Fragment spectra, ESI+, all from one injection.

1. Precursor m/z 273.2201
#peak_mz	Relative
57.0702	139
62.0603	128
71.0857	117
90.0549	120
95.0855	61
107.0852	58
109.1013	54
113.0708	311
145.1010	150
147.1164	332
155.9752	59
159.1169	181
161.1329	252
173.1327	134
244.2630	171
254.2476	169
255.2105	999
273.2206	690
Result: Composition C19H29O+; not identified further. Likely class: Steroids and steroid derivatives. It comes off at 7.4 min.
Candidates, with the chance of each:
  CC12CCC=CC1=CCC1C2CCC2(C)C(O)CCC12 as [M+H]+ 0.10
  Dihydrotestosterone, CC12CCC3C(CCC4CC(=O)CCC43C)C1CCC2O as [M+H-H2O]+ 0.04
  5a-Androst-3-en-17-one, CC12CCC3C(CCC4C=CCCC43C)C1CCC2=O as [M+H]+ 0.03
  something else 0.83
Peak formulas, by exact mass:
  273.2206 precursor
  255.2105 C19H27+ (loss of H2O)
  173.1327 C13H17+
  161.1329 C12H17+
  159.1169 C12H15+
  147.1164 C11H15+
  145.1010 C11H13+
  109.1013 C8H13+
  107.0852 C8H11+
  95.0855 C7H11+
  71.0857 C5H11+
  57.0702 C4H9+

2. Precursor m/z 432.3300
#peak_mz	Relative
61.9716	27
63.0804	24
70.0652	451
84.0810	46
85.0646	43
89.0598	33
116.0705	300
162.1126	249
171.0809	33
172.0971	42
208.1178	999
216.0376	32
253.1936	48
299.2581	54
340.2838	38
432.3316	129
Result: Ion formula probably C23H46NO6+. It comes off at 6.6 min.
Peak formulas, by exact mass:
  432.3316 precursor
  299.2581 C18H35O3+
  208.1178 C8H18NO5+
  172.0971 C8H14NO3+
  162.1126 C7H16NO3+
  116.0705 C5H10NO2+
  85.0646 C5H9O+
  84.0810 C5H10N+
  70.0652 C4H8N+

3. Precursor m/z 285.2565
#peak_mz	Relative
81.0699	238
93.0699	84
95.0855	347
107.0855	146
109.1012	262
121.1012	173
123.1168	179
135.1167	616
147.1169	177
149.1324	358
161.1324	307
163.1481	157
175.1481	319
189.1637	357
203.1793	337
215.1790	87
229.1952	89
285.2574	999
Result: Composition C21H33+; not identified further. Likely class: Steroids and steroid derivatives. It comes off at 7.0 min.
Candidates, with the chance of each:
  pregnanediol, CC(O)C1CCC2C3CCC4CC(O)CCC4(C)C3CCC12C as [M+H-2H2O]+ 0.25
  5alpha-pregnene-3beta-ol, C=CC1CCC2C3CCC4CC(O)CCC4(C)C3CCC12C as [M+H-H2O]+ 0.04
  something else 0.71
Peak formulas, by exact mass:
  285.2574 precursor
  229.1952 C17H25+ (loss of C4H8)
  215.1790 C16H23+ (loss of C5H10)
  203.1793 C15H23+ (loss of C6H10)
  189.1637 C14H21+ (loss of C7H12)
  175.1481 C13H19+
  163.1481 C12H19+
  161.1324 C12H17+
  149.1324 C11H17+
  147.1169 C11H15+
  135.1167 C10H15+
  123.1168 C9H15+
  121.1012 C9H13+
  109.1012 C8H13+
  107.0855 C8H11+
  95.0855 C7H11+
  93.0699 C7H9+
  81.0699 C6H9+

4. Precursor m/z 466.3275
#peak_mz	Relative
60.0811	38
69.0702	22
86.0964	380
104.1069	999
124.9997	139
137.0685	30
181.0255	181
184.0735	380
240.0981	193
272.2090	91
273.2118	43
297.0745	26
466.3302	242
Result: Ion C23H49NO6P+, likely [M+H]+ of C23H48NO6P; structure open. It comes off at 6.8 min.
Peak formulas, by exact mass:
  466.3302 precursor
  184.0735 C5H15NO4P+
  181.0255 C5H10O5P+
  124.9997 C2H6O4P+
  104.1069 C5H14NO+
  86.0964 C5H12N+

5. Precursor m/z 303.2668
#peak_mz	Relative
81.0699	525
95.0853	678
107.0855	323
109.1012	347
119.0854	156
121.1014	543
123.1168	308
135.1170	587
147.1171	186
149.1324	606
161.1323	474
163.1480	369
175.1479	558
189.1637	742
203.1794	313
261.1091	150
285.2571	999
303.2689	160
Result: Composition C21H35O+; not identified further. It comes off at 6.4 min.
Candidates, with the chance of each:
  pregnanediol, CC(O)C1CCC2C3CCC4CC(O)CCC4(C)C3CCC12C as [M+H-H2O]+ 0.11
  5alpha-Pregnan-20-one, CC(=O)C1CCC2C3CCC4CCCCC4(C)C3CCC12C as [M+H]+ 0.08
  CC12CCCCC1=CCC1C2CCC2(C)C(CCO)CCC12 as [M+H]+ 0.06
  3beta-Hydroxypregn-5-ene, CCC1CCC2C3CC=C4CC(O)CCC4(C)C3CCC12C as [M+H]+ 0.04
  something else 0.71
Peak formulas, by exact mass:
  303.2689 precursor
  285.2571 C21H33+ (loss of H2O)
  203.1794 C15H23+
  189.1637 C14H21+
  175.1479 C13H19+
  163.1480 C12H19+
  161.1323 C12H17+
  149.1324 C11H17+
  147.1171 C11H15+
  135.1170 C10H15+
  123.1168 C9H15+
  121.1014 C9H13+
  119.0854 C9H11+
  109.1012 C8H13+
  107.0855 C8H11+
  95.0853 C7H11+
  81.0699 C6H9+

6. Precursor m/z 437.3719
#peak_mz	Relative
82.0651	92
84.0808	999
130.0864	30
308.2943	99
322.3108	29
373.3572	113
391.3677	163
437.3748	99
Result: Ion C26H49N2O3+, likely [M+H]+ of C26H48N2O3; structure open. Likely class: Carboxylic acids and derivatives. It comes off at 6.7 min.
Peak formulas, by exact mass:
  437.3748 precursor
  391.3677 C25H47N2O+ (loss of CH2O2)
  373.3572 C25H45N2+ (loss of CH2O2 + H2O)
  308.2943 C20H38NO+
  84.0808 C5H10N+
  82.0651 C5H8N+

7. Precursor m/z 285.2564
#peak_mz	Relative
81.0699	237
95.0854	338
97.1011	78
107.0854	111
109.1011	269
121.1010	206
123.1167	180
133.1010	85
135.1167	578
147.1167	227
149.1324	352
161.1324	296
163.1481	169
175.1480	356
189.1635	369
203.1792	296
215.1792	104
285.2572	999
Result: Composition C21H33+; not identified further. Likely class: Steroids and steroid derivatives. It comes off at 6.4 min.
Peak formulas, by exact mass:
  285.2572 precursor
  215.1792 C16H23+ (loss of C5H10)
  203.1792 C15H23+ (loss of C6H10)
  189.1635 C14H21+ (loss of C7H12)
  175.1480 C13H19+
  163.1481 C12H19+
  161.1324 C12H17+
  149.1324 C11H17+
  147.1167 C11H15+
  135.1167 C10H15+
  133.1010 C10H13+
  123.1167 C9H15+
  121.1010 C9H13+
  109.1011 C8H13+
  107.0854 C8H11+
  97.1011 C7H13+
  95.0854 C7H11+
  81.0699 C6H9+

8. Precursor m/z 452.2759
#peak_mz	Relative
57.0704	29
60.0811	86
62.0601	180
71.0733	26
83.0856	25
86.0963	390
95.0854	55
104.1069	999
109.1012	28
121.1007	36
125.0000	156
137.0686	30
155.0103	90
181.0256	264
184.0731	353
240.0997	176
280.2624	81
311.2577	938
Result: Composition C21H43NO7P+; not identified further. Likely class: Glycerophospholipids. It comes off at 6.5 min.
Peak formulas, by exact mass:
  311.2577 C19H35O3+
  280.2624 C18H34NO+
  240.0997 C8H19NO5P+
  184.0731 C5H15NO4P+
  181.0256 C5H10O5P+
  155.0103 C3H8O5P+
  125.0000 C2H6O4P+
  104.1069 C5H14NO+
  95.0854 C7H11+
  86.0963 C5H12N+
  62.0601 C2H8NO+
  60.0811 C3H10N+

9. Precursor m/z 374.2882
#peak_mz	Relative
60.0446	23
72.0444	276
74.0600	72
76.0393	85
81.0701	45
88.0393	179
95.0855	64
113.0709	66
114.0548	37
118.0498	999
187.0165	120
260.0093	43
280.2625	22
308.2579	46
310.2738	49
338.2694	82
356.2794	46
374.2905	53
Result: Ion C20H40NO5+, likely [M+H]+ of C20H39NO5; structure open. It comes off at 6.0 min.
Peak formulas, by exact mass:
  374.2905 precursor
  356.2794 C20H38NO4+ (loss of H2O)
  338.2694 C20H36NO3+ (loss of 2 H2O)
  310.2738 C19H36NO2+ (loss of CH2O2 + H2O)
  308.2579 C19H34NO2+ (loss of CH6O3)
  118.0498 C4H8NO3+
  95.0855 C7H11+
  88.0393 C3H6NO2+
  81.0701 C6H9+
  76.0393 C2H6NO2+
  74.0600 C3H8NO+
  72.0444 C3H6NO+

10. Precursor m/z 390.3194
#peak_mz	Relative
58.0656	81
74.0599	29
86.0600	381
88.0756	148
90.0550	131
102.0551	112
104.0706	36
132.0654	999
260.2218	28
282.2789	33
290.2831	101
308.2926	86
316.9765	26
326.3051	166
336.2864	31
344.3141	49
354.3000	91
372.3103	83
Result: Ion C21H44NO5+, likely [M+H]+ of C21H43NO5; structure open. It comes off at 6.3 min.
Candidates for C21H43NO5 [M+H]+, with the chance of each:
  CCCCCCCCCCCCCCC(O)C(O)C(CO)NC(C)C(=O)O (in silico) 0.18
  something else 0.82
Peak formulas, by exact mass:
  372.3103 C21H42NO4+ (loss of H2O)
  354.3000 C21H40NO3+ (loss of 2 H2O)
  326.3051 C20H40NO2+ (loss of CH2O2 + H2O)
  132.0654 C5H10NO3+
  102.0551 C4H8NO2+
  90.0550 C3H8NO2+
  88.0756 C4H10NO+
  86.0600 C4H8NO+
  58.0656 C3H8N+

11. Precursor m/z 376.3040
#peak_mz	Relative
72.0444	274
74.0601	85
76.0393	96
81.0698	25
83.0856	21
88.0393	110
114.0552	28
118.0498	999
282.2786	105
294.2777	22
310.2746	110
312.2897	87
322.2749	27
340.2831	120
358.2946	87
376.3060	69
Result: Composition C20H42NO5+; not identified further. It comes off at 6.3 min.
Peak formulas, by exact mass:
  376.3060 precursor
  358.2946 C20H40NO4+ (loss of H2O)
  312.2897 C19H38NO2+ (loss of CH2O2 + H2O)
  310.2746 C19H36NO2+ (loss of CH6O3)
  282.2786 C18H36NO+ (loss of C2H6O4)
  118.0498 C4H8NO3+
  88.0393 C3H6NO2+
  76.0393 C2H6NO2+
  74.0601 C3H8NO+
  72.0444 C3H6NO+

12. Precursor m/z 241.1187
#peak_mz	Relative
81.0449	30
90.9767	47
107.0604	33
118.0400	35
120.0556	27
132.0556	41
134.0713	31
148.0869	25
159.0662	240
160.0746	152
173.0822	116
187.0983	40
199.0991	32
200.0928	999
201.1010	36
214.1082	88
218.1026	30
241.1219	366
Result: Composition C12H13N6+; not identified further. This ion alone may not settle the call. It comes off at 9.5 min.
Peak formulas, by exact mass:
  241.1219 precursor
  214.1082 C11H12N5+ (loss of HCN)
  200.0928 C10H10N5+ (loss of C2H3N)
  187.0983 C10H11N4+ (loss of C2H2N2)
  173.0822 C9H9N4+ (loss of C3H4N2)
  160.0746 C8H8N4+•
  159.0662 C8H7N4+ (loss of C4H6N2)
  132.0556 C7H6N3+

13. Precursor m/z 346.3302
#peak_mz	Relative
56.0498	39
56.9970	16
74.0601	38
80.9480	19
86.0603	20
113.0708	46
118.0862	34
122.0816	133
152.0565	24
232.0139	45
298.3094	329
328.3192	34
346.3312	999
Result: Composition C20H44NO3+; not identified further. Likely class: Organonitrogen compounds. It comes off at 6.5 min.
Candidates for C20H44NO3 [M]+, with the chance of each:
  CCCCCCCCCCCCCCCC[N+](O)(CCO)CCO (in silico) 0.14
  CCCCCCCCCCCCCCCC[N+](CO)(CO)CCO (in silico) 0.03
  something else 0.83
Peak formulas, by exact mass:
  346.3312 precursor
  298.3094 C19H40NO+ (loss of CH4O2)
  122.0816 C4H12NO3+
  118.0862 C5H12NO2+
  86.0603 C4H8NO+
  74.0601 C3H8NO+
  56.9970 C2HO2+
  56.0498 C3H6N+

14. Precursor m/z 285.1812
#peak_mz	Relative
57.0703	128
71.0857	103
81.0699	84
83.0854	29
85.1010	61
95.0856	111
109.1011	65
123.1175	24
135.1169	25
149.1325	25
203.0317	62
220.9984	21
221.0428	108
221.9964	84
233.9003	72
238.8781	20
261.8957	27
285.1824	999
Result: Composition C17H26NaO2+; not identified further. This ion alone may not settle the call. It comes off at 6.8 min.
Peak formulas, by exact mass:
  285.1824 precursor
  149.1325 C11H17+
  135.1169 C10H15+
  123.1175 C9H15+
  109.1011 C8H13+
  95.0856 C7H11+
  85.1010 C6H13+
  83.0854 C6H11+
  81.0699 C6H9+
  71.0857 C5H11+
  57.0703 C4H9+

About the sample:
Sample origin: Equus quagga boehmi
Acquired on: Q Exactive
Extract: 50% methanol
Method: LC-MS/MS, Q Exactive, DDA
Material: feces
Study: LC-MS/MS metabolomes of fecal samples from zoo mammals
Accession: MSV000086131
